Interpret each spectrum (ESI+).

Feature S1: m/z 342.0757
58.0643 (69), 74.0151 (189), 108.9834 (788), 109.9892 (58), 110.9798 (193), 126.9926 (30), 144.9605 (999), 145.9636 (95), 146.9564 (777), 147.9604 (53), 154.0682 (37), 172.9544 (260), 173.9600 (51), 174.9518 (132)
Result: Ion C15H18Cl2N3O2+, likely [M+H]+ of C15H17Cl2N3O2; structure open. tR 1.8 min.
Candidates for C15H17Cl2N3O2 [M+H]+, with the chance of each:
Propiconazole, CCCC1COC(Cn2cncn2)(c2ccc(Cl)cc2Cl)O1 0.10
none of these 0.90

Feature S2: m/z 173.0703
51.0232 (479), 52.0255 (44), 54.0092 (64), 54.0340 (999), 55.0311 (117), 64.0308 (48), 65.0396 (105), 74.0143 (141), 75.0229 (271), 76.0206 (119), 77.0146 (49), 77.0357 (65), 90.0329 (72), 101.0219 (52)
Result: Fragment formulas: 90.0329 C6H4N+, 65.0396 C5H5+, 54.0340 C3H4N+, 51.0232 C4H3+. Ion C10H9N2O+, likely [M+H]+ of C10H8N2O; structure open. tR 1.0 min.

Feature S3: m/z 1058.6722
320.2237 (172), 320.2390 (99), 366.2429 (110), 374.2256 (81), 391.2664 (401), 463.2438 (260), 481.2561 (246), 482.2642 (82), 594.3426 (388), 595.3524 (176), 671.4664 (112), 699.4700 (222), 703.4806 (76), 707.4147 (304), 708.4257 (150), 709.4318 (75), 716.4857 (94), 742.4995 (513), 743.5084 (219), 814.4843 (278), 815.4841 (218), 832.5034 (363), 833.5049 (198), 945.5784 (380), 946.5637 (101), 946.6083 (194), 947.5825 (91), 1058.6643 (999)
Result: Ion C53H93N7NaO13+, likely [M+Na]+ of C53H93N7O13; structure open. Likely class: Peptidomimetics. tR 2.8 min.

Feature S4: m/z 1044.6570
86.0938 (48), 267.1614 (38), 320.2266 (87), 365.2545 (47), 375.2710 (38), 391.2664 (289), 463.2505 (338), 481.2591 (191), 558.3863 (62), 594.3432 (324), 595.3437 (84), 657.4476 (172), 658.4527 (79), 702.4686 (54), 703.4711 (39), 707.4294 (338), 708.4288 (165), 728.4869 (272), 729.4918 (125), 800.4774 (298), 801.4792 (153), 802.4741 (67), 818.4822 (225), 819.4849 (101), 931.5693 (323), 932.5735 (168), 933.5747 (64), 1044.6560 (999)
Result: Ion formula probably C52H91N7NaO13+. tR 2.7 min.
Candidates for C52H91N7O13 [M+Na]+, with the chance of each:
CCC(C)CCCCCCCC1CC(=O)NC(CCC(=O)O)C(=O)NC(CC(C)C)C(=O)NC(CC(C)C)C(=O)NC(C(C)C)C(=O)NC(CC(=O)O)C(=O)NC(CC(C)C)C(=O)NC(CC(C)C)C(=O)O1 0.06
CCC(C)C1NC(=O)C(CC(C)C)NC(=O)C(CC(=O)O)NC(=O)C(C(C)C)NC(=O)C(CC(C)C)NC(=O)C(CC(C)C)NC(=O)C(CCC(=O)O)NC(=O)CC(CCCCCCCCC(C)C)OC1=O 0.06
Surfactin B, CC(C)CCCCCCCCC1CC(=O)NC(CCC(=O)O)C(=O)NC(CC(C)C)C(=O)NC(CC(C)C)C(=O)NC(C(C)C)C(=O)NC(CC(=O)O)C(=O)NC(CC(C)C)C(=O)NC(CC(C)C)C(=O)O1 0.04
none of these 0.84

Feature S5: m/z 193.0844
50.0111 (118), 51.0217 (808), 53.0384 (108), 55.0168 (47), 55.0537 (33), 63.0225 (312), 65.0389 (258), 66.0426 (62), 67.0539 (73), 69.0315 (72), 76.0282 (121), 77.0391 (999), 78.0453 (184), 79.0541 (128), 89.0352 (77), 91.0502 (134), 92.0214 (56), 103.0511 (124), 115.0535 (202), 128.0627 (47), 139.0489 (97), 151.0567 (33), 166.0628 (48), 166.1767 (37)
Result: Ion formula C11H13O3+; adduct and structure open. tR 1.7 min.
Candidates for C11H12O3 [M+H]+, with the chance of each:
Allyl phenoxyacetate, C=CCOC(=O)COc1ccccc1 0.14
Piperonyl acetone, CC(=O)CCc1ccc2c(c1)OCO2 0.09
none of these 0.77

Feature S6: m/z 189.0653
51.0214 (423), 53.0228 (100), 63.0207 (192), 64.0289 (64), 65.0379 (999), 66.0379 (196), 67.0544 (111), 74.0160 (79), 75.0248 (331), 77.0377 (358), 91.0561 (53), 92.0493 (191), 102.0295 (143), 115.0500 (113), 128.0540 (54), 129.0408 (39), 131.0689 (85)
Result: Main product ions: 92.0493 C6H6N+, 77.0377 C6H5+, 65.0379 C5H5+, 51.0214 C4H3+. Ion C10H9N2O2+, likely [M+H]+ of C10H8N2O2; structure open. tR 1.4 min.
Candidates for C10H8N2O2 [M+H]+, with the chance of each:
6-hydroxy-2-phenylpyridazin-3-one, O=c1ccc(O)nn1-c1ccccc1 0.18
2-Acetyl-4(3H)-quinazolinone, CC(=O)c1nc2ccccc2c(=O)[nH]1 0.06
none of these 0.76

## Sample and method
Organism or sample type: Antarctic bacteria
Instrument: Agilent QTOF
Run details: medium: ES; treatment: lipopolysaccharide (LPS)
Title: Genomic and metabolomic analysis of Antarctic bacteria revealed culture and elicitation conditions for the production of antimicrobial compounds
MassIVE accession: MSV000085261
